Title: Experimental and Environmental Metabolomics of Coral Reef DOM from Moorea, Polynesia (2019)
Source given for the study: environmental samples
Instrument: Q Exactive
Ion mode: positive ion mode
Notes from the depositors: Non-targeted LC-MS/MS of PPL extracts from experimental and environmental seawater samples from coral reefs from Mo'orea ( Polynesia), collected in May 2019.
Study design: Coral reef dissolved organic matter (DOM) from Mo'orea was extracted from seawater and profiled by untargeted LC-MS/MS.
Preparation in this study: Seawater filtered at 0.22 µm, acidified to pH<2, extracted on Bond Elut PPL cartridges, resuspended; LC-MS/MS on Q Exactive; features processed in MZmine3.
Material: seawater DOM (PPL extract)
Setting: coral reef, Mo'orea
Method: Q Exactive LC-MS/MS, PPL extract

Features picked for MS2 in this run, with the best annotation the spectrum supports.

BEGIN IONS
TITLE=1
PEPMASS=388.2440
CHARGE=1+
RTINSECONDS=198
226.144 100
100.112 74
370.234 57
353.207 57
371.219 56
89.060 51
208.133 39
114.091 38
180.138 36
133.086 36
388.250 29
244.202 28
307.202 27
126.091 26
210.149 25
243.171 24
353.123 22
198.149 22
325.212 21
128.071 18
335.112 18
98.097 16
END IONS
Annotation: The ion is C18H34N3O6+. Confidence 0.96.
Peak formulas, by exact mass: 89.060 C4H9O2+; 98.097 C6H12N+; 100.112 C6H14N+; 114.091 C6H12NO+; 126.091 C7H12NO+; 133.086 C6H13O3+; 180.138 C11H18NO+; 198.149 C11H20NO2+ (C7H14N2O4 lost); 208.133 C12H18NO2+ (C6H16N2O4 lost); 210.149 C12H20NO2+ (C6H14N2O4 lost); 226.144 C12H20NO3+ (C6H14N2O3 lost); 243.171 C12H23N2O3+ (C6H11NO3 lost); 244.202 C12H26N3O2+ (C6H8O4 lost); 307.202 C17H27N2O3+ (CH7NO3 lost); 325.212 C17H29N2O4+ (CH5NO2 lost); 353.207 C18H29N2O5+ (H2O + NH3 lost); 370.234 C18H32N3O5+ (H2O lost); 371.219 C18H31N2O6+ (NH3 lost)

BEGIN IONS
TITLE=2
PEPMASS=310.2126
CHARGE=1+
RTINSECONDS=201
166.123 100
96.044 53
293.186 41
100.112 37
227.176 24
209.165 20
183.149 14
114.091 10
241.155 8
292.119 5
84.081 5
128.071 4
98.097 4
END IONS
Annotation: The ion is C16H28N3O3+. Confidence 0.99.
Peak formulas, by exact mass: 84.081 C5H10N+; 96.044 C5H6NO+; 98.097 C6H12N+; 100.112 C6H14N+; 114.091 C6H12NO+ (C10H16N2O2 lost); 166.123 C10H16NO+ (C6H12N2O2 lost); 183.149 C10H19N2O+ (C6H9NO2 lost); 209.165 C12H21N2O+ (C4H7NO2 lost); 227.176 C12H23N2O2+ (C4H5NO lost); 241.155 C12H21N2O3+ (C4H7N lost); 293.186 C16H25N2O3+ (NH3 lost)

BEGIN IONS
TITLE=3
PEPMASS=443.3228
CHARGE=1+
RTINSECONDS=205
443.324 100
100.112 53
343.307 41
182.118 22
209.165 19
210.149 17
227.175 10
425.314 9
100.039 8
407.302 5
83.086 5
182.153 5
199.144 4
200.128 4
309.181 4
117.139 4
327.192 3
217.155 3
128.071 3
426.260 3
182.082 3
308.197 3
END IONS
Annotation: Likely formula C22H42N4O5 ([M+H]+, ion C22H43N4O5+). Likely class: Fatty Acyls. Confidence 0.96.
Possible structures for C22H42N4O5 [M+H]+ (probability): NCCCCCCNC(=O)CCCCC(=O)NCCCCCCNC(=O)CCC(=O)O (in silico), p=15%; other, p=85%
Peak formulas, by exact mass: 83.086 C6H11+; 100.039 C4H6NO2+; 100.112 C6H14N+; 117.139 C6H17N2+; 182.082 C9H12NO3+; 182.118 C10H16NO2+; 182.153 C11H20NO+; 199.144 C10H19N2O2+; 200.128 C10H18NO3+; 209.165 C12H21N2O+; 210.149 C12H20NO2+; 217.155 C10H21N2O3+; 227.175 C12H23N2O2+; 327.192 C16H27N2O5+ (C6H16N2 lost); 343.307 C18H39N4O2+ (C4H4O3 lost); 407.302 C22H39N4O3+ (2 H2O lost); 443.324 precursor

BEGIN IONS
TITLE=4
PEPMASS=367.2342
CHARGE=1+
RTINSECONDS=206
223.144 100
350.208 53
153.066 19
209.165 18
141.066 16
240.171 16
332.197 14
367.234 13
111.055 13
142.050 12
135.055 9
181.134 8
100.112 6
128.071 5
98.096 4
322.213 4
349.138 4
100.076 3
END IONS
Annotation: Likely formula C18H30N4O4 ([M+H]+, ion C18H31N4O4+). Confidence 0.72.
Peak formulas, by exact mass: 98.096 C6H12N+; 100.112 C6H14N+; 111.055 C5H7N2O+; 135.055 C7H7N2O+; 141.066 C6H9N2O2+; 142.050 C6H8NO3+; 153.066 C7H9N2O2+; 181.134 C10H17N2O+ (C8H14N2O3 lost); 209.165 C12H21N2O+ (C6H10N2O3 lost); 223.144 C12H19N2O2+ (C6H12N2O2 lost); 240.171 C12H22N3O2+ (C6H9NO2 lost); 322.213 C17H28N3O3+ (CH3NO lost); 332.197 C18H26N3O3+ (H2O + NH3 lost); 350.208 C18H28N3O4+ (NH3 lost); 367.234 precursor

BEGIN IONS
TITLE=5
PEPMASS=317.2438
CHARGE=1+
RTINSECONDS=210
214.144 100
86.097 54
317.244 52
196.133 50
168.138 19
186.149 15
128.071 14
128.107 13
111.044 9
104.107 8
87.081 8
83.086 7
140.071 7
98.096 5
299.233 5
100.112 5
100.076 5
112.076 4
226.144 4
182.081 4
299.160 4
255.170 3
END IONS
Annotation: Likely formula C16H32N2O4 ([M+H]+, ion C16H33N2O4+). Likely class: Fatty Acyls. Confidence 0.89.
Possible structures for C16H32N2O4 [M+H]+ (probability): O=C(CCCCC(=O)NCCCCCO)NCCCCCO (in silico), p=15%; other, p=85%
Peak formulas, by exact mass: 83.086 C6H11+; 86.097 C5H12N+; 87.081 C5H11O+; 98.096 C6H12N+; 100.076 C5H10NO+; 100.112 C6H14N+; 104.107 C5H14NO+; 111.044 C6H7O2+; 112.076 C6H10NO+; 128.107 C7H14NO+ (C9H19NO3 lost); 140.071 C7H10NO2+ (C9H23NO2 lost); 168.138 C10H18NO+ (C6H15NO3 lost); 186.149 C10H20NO2+ (C6H13NO2 lost); 214.144 C11H20NO3+ (C5H13NO lost); 299.233 C16H31N2O3+ (H2O lost); 317.244 precursor

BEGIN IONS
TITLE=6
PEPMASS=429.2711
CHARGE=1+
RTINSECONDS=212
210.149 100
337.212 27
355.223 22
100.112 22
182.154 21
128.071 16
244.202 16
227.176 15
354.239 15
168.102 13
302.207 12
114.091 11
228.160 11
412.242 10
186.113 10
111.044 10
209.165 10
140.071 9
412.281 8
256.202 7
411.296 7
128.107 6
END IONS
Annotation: Likely formula C20H36N4O6 ([M+H]+, ion C20H37N4O6+). Confidence 0.90.
Peak formulas, by exact mass: 100.112 C6H14N+; 111.044 C6H7O2+; 114.091 C6H12NO+; 128.107 C7H14NO+; 140.071 C7H10NO2+; 168.102 C9H14NO2+; 182.154 C11H20NO+; 186.113 C9H16NO3+; 209.165 C12H21N2O+; 210.149 C12H20NO2+; 227.176 C12H23N2O2+; 228.160 C12H22NO3+; 244.202 C12H26N3O2+ (C8H11NO4 lost); 256.202 C13H26N3O2+ (C7H11NO4 lost); 337.212 C18H29N2O4+ (C2H8N2O2 lost); 354.239 C18H32N3O4+ (C2H5NO2 lost); 355.223 C18H31N2O5+ (C2H6N2O lost)

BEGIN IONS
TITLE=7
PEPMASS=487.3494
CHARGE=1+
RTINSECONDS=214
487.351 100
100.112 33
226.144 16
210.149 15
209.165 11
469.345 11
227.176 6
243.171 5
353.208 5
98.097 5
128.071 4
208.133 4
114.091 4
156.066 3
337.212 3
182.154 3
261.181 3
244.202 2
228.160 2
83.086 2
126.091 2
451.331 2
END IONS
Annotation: The ion is C24H47N4O6+. Another ion of the same compound would help confirm this. Confidence 0.91.
Peak formulas, by exact mass: 83.086 C6H11+; 98.097 C6H12N+; 100.112 C6H14N+; 114.091 C6H12NO+; 126.091 C7H12NO+; 156.066 C7H10NO3+; 182.154 C11H20NO+; 208.133 C12H18NO2+; 209.165 C12H21N2O+; 210.149 C12H20NO2+; 226.144 C12H20NO3+; 227.176 C12H23N2O2+; 228.160 C12H22NO3+; 243.171 C12H23N2O3+; 244.202 C12H26N3O2+; 261.181 C12H25N2O4+; 487.351 precursor

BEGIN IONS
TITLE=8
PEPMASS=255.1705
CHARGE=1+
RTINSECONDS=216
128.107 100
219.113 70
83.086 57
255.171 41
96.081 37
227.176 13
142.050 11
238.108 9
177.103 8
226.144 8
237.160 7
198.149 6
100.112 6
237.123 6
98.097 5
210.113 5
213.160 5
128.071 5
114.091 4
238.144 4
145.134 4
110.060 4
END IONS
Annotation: The ion is C13H23N2O3+. Another ion of the same compound would help confirm this. Confidence 0.96.
Peak formulas, by exact mass: 83.086 C6H11+ (C7H12N2O3 lost); 96.081 C6H10N+ (C7H13NO3 lost); 98.097 C6H12N+ (C7H11NO3 lost); 100.112 C6H14N+ (C7H9NO3 lost); 114.091 C6H12NO+ (C7H11NO2 lost); 128.107 C7H14NO+ (C6H9NO2 lost); 142.050 C6H8NO3+ (C7H15N lost); 145.134 C7H17N2O+ (C6H6O2 lost); 177.103 C10H13N2O+ (C3H10O2 lost); 198.149 C11H20NO2+ (C2H3NO lost); 210.113 C11H16NO3+ (C2H7N lost); 213.160 C11H21N2O2+ (C2H2O lost); 226.144 C12H20NO3+ (CH3N lost); 227.176 C12H23N2O2+ (CO lost); 237.160 C13H21N2O2+ (H2O lost); 238.144 C13H20NO3+ (NH3 lost); 255.171 precursor

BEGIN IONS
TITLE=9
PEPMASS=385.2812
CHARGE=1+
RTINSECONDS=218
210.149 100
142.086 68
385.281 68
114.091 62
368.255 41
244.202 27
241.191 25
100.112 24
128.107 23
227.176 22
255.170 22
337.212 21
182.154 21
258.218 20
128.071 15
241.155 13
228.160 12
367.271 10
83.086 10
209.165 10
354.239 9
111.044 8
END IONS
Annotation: Likely formula C19H36N4O4 ([M+H]+, ion C19H37N4O4+). Likely class: Carboxylic acids and derivatives. Confidence 0.98.
Peak formulas, by exact mass: 83.086 C6H11+; 100.112 C6H14N+; 111.044 C6H7O2+; 114.091 C6H12NO+; 128.107 C7H14NO+; 142.086 C7H12NO2+; 182.154 C11H20NO+; 209.165 C12H21N2O+ (C7H16N2O3 lost); 210.149 C12H20NO2+ (C7H17N3O2 lost); 227.176 C12H23N2O2+ (C7H14N2O2 lost); 228.160 C12H22NO3+ (C7H15N3O lost); 241.155 C12H21N2O3+ (C7H16N2O lost); 241.191 C13H25N2O2+ (C6H12N2O2 lost); 244.202 C12H26N3O2+ (C7H11NO2 lost); 255.170 C13H23N2O3+ (C6H14N2O lost); 258.218 C13H28N3O2+ (C6H9NO2 lost); 354.239 C18H32N3O4+ (CH5N lost); 367.271 C19H35N4O3+ (H2O lost); 368.255 C19H34N3O4+ (NH3 lost); 385.281 precursor

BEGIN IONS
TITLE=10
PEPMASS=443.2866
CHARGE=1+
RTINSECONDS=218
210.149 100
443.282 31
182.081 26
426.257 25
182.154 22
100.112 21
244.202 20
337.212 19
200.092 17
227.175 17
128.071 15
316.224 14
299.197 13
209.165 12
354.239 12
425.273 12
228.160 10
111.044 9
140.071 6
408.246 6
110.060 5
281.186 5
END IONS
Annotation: Likely formula C21H38N4O6 ([M+H]+, ion C21H39N4O6+). Likely class: Carboxylic acids and derivatives. Confidence 0.88.
Peak formulas, by exact mass: 100.112 C6H14N+; 110.060 C6H8NO+; 111.044 C6H7O2+; 140.071 C7H10NO2+; 182.081 C9H12NO3+; 182.154 C11H20NO+; 200.092 C9H14NO4+; 209.165 C12H21N2O+; 210.149 C12H20NO2+; 227.175 C12H23N2O2+; 228.160 C12H22NO3+; 244.202 C12H26N3O2+ (C9H13NO4 lost); 281.186 C15H25N2O3+ (C6H14N2O3 lost); 299.197 C15H27N2O4+ (C6H12N2O2 lost); 316.224 C15H30N3O4+ (C6H9NO2 lost); 337.212 C18H29N2O4+ (C3H10N2O2 lost); 354.239 C18H32N3O4+ (C3H7NO2 lost); 443.282 precursor

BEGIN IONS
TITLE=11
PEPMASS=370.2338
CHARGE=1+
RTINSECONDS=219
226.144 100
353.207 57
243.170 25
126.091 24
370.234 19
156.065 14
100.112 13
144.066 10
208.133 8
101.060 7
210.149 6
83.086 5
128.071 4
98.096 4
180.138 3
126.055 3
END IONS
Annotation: The ion is C18H32N3O5+. Confidence 0.91.
Peak formulas, by exact mass: 83.086 C6H11+; 100.112 C6H14N+; 101.060 C5H9O2+; 126.091 C7H12NO+; 144.066 C6H10NO3+; 156.065 C7H10NO3+; 208.133 C12H18NO2+ (C6H14N2O3 lost); 210.149 C12H20NO2+ (C6H12N2O3 lost); 226.144 C12H20NO3+ (C6H12N2O2 lost); 243.170 C12H23N2O3+ (C6H9NO2 lost); 353.207 C18H29N2O5+ (NH3 lost); 370.234 precursor

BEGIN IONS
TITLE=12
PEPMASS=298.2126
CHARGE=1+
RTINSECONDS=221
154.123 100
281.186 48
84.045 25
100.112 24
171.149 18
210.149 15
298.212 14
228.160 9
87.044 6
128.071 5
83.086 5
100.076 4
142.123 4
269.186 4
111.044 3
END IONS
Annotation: Likely formula C15H27N3O3 ([M+H]+, ion C15H28N3O3+). Confidence 0.87.
Peak formulas, by exact mass: 83.086 C6H11+; 84.045 C4H6NO+; 87.044 C4H7O2+; 100.076 C5H10NO+ (C10H18N2O2 lost); 100.112 C6H14N+ (C9H14N2O3 lost); 154.123 C9H16NO+ (C6H12N2O2 lost); 171.149 C9H19N2O+ (C6H9NO2 lost); 210.149 C12H20NO2+ (C3H8N2O lost); 228.160 C12H22NO3+ (C3H6N2 lost); 281.186 C15H25N2O3+ (NH3 lost); 298.212 precursor

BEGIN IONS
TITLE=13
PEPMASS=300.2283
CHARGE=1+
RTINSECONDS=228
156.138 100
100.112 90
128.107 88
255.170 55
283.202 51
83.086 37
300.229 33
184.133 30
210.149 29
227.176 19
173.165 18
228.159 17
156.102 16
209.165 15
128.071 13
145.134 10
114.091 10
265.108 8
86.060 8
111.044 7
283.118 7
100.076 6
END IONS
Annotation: Likely formula C15H29N3O3 ([M+H]+, ion C15H30N3O3+). Confidence 0.84.
Peak formulas, by exact mass: 83.086 C6H11+; 86.060 C4H8NO+; 100.076 C5H10NO+; 100.112 C6H14N+; 111.044 C6H7O2+ (C9H23N3O lost); 114.091 C6H12NO+ (C9H18N2O2 lost); 128.107 C7H14NO+ (C8H16N2O2 lost); 145.134 C7H17N2O+ (C8H13NO2 lost); 156.102 C8H14NO2+ (C7H16N2O lost); 156.138 C9H18NO+ (C6H12N2O2 lost); 173.165 C9H21N2O+ (C6H9NO2 lost); 184.133 C10H18NO2+ (C5H12N2O lost); 209.165 C12H21N2O+ (C3H9NO2 lost); 210.149 C12H20NO2+ (C3H10N2O lost); 227.176 C12H23N2O2+ (C3H7NO lost); 228.159 C12H22NO3+ (C3H8N2 lost); 255.170 C13H23N2O3+ (C2H7N lost); 283.202 C15H27N2O3+ (NH3 lost); 300.229 precursor

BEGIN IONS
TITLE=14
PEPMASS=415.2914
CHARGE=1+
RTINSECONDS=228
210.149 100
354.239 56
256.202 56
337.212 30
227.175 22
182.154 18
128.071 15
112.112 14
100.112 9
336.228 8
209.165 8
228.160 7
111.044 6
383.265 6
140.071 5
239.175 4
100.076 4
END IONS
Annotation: The ion is C20H39N4O5+. Confidence 0.94.
Peak formulas, by exact mass: 100.112 C6H14N+; 111.044 C6H7O2+; 112.112 C7H14N+; 140.071 C7H10NO2+; 182.154 C11H20NO+; 209.165 C12H21N2O+; 210.149 C12H20NO2+; 227.175 C12H23N2O2+ (C8H16N2O3 lost); 228.160 C12H22NO3+ (C8H17N3O2 lost); 239.175 C13H23N2O2+ (C7H16N2O3 lost); 256.202 C13H26N3O2+ (C7H13NO3 lost); 336.228 C18H30N3O3+ (C2H9NO2 lost); 337.212 C18H29N2O4+ (C2H10N2O lost); 354.239 C18H32N3O4+ (C2H7NO lost); 383.265 C19H35N4O4+ (CH4O lost)

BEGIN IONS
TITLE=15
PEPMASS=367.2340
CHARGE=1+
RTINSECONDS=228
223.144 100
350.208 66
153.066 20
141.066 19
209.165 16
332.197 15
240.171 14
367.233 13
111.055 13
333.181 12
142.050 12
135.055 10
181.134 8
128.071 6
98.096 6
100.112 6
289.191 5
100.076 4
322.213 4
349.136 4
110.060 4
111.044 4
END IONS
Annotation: Likely formula C18H30N4O4 ([M+H]+, ion C18H31N4O4+). Confidence 0.71.
Peak formulas, by exact mass: 98.096 C6H12N+; 100.076 C5H10NO+; 100.112 C6H14N+; 111.055 C5H7N2O+; 135.055 C7H7N2O+; 141.066 C6H9N2O2+; 142.050 C6H8NO3+; 153.066 C7H9N2O2+; 181.134 C10H17N2O+ (C8H14N2O3 lost); 209.165 C12H21N2O+ (C6H10N2O3 lost); 223.144 C12H19N2O2+ (C6H12N2O2 lost); 240.171 C12H22N3O2+ (C6H9NO2 lost); 289.191 C17H25N2O2+ (CH6N2O2 lost); 322.213 C17H28N3O3+ (CH3NO lost); 332.197 C18H26N3O3+ (H2O + NH3 lost); 350.208 C18H28N3O4+ (NH3 lost); 367.233 precursor

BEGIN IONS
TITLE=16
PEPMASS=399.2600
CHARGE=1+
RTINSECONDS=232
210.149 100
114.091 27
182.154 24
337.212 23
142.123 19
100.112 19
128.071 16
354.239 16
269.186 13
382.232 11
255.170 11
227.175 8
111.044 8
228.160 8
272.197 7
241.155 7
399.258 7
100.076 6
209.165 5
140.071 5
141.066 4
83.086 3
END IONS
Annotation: Likely formula C19H34N4O5 ([M+H]+, ion C19H35N4O5+). Likely class: Carboxylic acids and derivatives. Confidence 0.86.
Peak formulas, by exact mass: 100.076 C5H10NO+; 100.112 C6H14N+; 111.044 C6H7O2+; 114.091 C6H12NO+; 140.071 C7H10NO2+; 142.123 C8H16NO+; 182.154 C11H20NO+; 209.165 C12H21N2O+ (C7H14N2O4 lost); 210.149 C12H20NO2+ (C7H15N3O3 lost); 227.175 C12H23N2O2+ (C7H12N2O3 lost); 228.160 C12H22NO3+ (C7H13N3O2 lost); 241.155 C12H21N2O3+ (C7H14N2O2 lost); 255.170 C13H23N2O3+ (C6H12N2O2 lost); 269.186 C14H25N2O3+ (C5H10N2O2 lost); 272.197 C13H26N3O3+ (C6H9NO2 lost); 337.212 C18H29N2O4+ (CH6N2O lost); 354.239 C18H32N3O4+ (CH3NO lost); 399.258 precursor

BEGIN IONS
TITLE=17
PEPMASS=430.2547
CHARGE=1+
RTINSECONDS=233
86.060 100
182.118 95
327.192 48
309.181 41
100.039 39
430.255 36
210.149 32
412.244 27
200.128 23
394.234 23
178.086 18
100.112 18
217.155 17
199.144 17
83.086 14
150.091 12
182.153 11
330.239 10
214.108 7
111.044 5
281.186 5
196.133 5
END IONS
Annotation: Likely formula C20H35N3O7 ([M+H]+, ion C20H36N3O7+). Likely class: Carboxylic acids and derivatives. Confidence 0.99.
Possible structures for C20H35N3O7 [M+H]+ (probability): O=C(O)CCCNC(=O)CCCCC(=O)NCCCCCCNC(=O)CCC(=O)O (in silico), p=17%; other, p=83%
Peak formulas, by exact mass: 83.086 C6H11+; 86.060 C4H8NO+; 100.039 C4H6NO2+; 100.112 C6H14N+; 111.044 C6H7O2+; 150.091 C9H12NO+; 178.086 C10H12NO2+; 182.118 C10H16NO2+; 196.133 C11H18NO2+; 199.144 C10H19N2O2+; 200.128 C10H18NO3+; 210.149 C12H20NO2+; 214.108 C10H16NO4+; 217.155 C10H21N2O3+; 281.186 C15H25N2O3+ (C5H11NO4 lost); 309.181 C16H25N2O4+ (C4H11NO3 lost); 327.192 C16H27N2O5+ (C4H9NO2 lost); 330.239 C16H32N3O4+ (C4H4O3 lost); 394.234 C20H32N3O5+ (2 H2O lost); 412.244 C20H34N3O6+ (H2O lost); 430.255 precursor

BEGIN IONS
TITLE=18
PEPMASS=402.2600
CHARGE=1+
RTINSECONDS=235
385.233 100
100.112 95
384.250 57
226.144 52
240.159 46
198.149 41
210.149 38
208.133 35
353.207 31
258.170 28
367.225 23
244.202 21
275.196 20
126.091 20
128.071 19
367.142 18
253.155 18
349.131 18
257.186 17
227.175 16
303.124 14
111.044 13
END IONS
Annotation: Likely formula C19H35N3O6 ([M+H]+, ion C19H36N3O6+). Confidence 0.84.
Peak formulas, by exact mass: 100.112 C6H14N+; 111.044 C6H7O2+; 126.091 C7H12NO+; 198.149 C11H20NO2+; 208.133 C12H18NO2+ (C7H18N2O4 lost); 210.149 C12H20NO2+ (C7H16N2O4 lost); 226.144 C12H20NO3+ (C7H16N2O3 lost); 227.175 C12H23N2O2+ (C7H13NO4 lost); 240.159 C13H22NO3+ (C6H14N2O3 lost); 244.202 C12H26N3O2+ (C7H10O4 lost); 253.155 C13H21N2O3+ (C6H15NO3 lost); 257.186 C13H25N2O3+ (C6H11NO3 lost); 258.170 C13H24NO4+ (C6H12N2O2 lost); 275.196 C13H27N2O4+ (C6H9NO2 lost); 353.207 C18H29N2O5+ (CH7NO lost); 384.250 C19H34N3O5+ (H2O lost); 385.233 C19H33N2O6+ (NH3 lost)

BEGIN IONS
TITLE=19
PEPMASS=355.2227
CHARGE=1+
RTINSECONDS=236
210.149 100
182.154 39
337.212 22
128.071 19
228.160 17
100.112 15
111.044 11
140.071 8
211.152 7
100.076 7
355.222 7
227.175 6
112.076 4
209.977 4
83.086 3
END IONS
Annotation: The ion is C18H31N2O5+. Confidence 0.99.
Peak formulas, by exact mass: 100.076 C5H10NO+; 100.112 C6H14N+; 111.044 C6H7O2+; 140.071 C7H10NO2+; 182.154 C11H20NO+ (C7H11NO4 lost); 210.149 C12H20NO2+ (C6H11NO3 lost); 227.175 C12H23N2O2+ (C6H8O3 lost); 228.160 C12H22NO3+ (C6H9NO2 lost); 337.212 C18H29N2O4+ (H2O lost); 355.222 precursor

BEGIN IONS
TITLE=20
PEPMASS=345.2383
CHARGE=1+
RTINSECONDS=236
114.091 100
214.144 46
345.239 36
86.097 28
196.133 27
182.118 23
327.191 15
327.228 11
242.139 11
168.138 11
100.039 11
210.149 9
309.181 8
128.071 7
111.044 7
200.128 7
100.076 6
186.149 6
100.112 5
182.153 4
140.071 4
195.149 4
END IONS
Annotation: Likely formula C17H32N2O5 ([M+H]+, ion C17H33N2O5+). Likely class: Fatty Acyls. Confidence 0.95.
Peak formulas, by exact mass: 86.097 C5H12N+; 100.039 C4H6NO2+; 100.076 C5H10NO+; 100.112 C6H14N+; 111.044 C6H7O2+; 114.091 C6H12NO+; 140.071 C7H10NO2+; 168.138 C10H18NO+ (C7H15NO4 lost); 182.118 C10H16NO2+ (C7H17NO3 lost); 182.153 C11H20NO+ (C6H13NO4 lost); 186.149 C10H20NO2+ (C7H13NO3 lost); 195.149 C11H19N2O+ (C6H14O4 lost); 196.133 C11H18NO2+ (C6H15NO3 lost); 200.128 C10H18NO3+ (C7H15NO2 lost); 210.149 C12H20NO2+ (C5H13NO3 lost); 214.144 C11H20NO3+ (C6H13NO2 lost); 242.139 C12H20NO4+ (C5H13NO lost); 327.228 C17H31N2O4+ (H2O lost); 345.239 precursor
